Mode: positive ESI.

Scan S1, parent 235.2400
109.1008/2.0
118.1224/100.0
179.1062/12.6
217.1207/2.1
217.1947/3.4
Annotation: The ion is C12H31N2O2+. Eluted at 84.9 min.
Annotated peaks: 118.1224 = C6H16NO+

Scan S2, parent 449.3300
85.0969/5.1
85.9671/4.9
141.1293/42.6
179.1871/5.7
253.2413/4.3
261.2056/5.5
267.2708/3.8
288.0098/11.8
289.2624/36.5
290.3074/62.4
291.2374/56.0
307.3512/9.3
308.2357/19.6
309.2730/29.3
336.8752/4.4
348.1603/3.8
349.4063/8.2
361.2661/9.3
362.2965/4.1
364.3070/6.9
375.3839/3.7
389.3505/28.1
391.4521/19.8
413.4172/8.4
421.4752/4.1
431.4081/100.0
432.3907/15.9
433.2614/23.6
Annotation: No annotation. Eluted at 83.6 min.

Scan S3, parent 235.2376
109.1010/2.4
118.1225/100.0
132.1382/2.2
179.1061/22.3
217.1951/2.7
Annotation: The ion is C12H31N2O2+. Eluted at 86.0 min.
Annotated peaks: 118.1225 = C6H16NO+

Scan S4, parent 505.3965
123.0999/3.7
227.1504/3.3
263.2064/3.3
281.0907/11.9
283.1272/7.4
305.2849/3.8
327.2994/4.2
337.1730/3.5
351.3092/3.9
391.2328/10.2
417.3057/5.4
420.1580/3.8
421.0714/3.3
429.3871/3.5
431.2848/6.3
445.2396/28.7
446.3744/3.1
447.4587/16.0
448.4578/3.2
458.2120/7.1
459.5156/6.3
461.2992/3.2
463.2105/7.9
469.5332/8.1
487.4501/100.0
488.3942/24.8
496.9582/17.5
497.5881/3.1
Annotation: Unassigned. Eluted at 85.0 min.

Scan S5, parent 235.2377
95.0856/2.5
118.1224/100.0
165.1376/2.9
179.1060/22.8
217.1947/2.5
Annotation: The ion is C12H31N2O2+. Eluted at 89.4 min.
Annotated peaks: 118.1224 = C6H16NO+

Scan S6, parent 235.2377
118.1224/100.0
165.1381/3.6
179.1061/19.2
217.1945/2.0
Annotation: The ion is C12H31N2O2+. Eluted at 87.1 min.
Annotated peaks: 118.1224 = C6H16NO+

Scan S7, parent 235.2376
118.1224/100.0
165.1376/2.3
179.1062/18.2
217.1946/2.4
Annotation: The ion is C12H31N2O2+. Eluted at 88.3 min.
Annotated peaks: 118.1224 = C6H16NO+

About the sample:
Species: Homo sapiens
Instrument: LTQ Orbitrap Velos
Preparation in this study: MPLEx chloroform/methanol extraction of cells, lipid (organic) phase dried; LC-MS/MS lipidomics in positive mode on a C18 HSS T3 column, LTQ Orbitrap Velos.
Material: primary lung fibroblasts
Treatment: icMERS-CoV infection
Time: 36 h
Method: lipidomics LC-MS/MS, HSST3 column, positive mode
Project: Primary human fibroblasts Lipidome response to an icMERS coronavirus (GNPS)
Tags: omics, lipidomics, MERS-CoV, CoronaMassKB
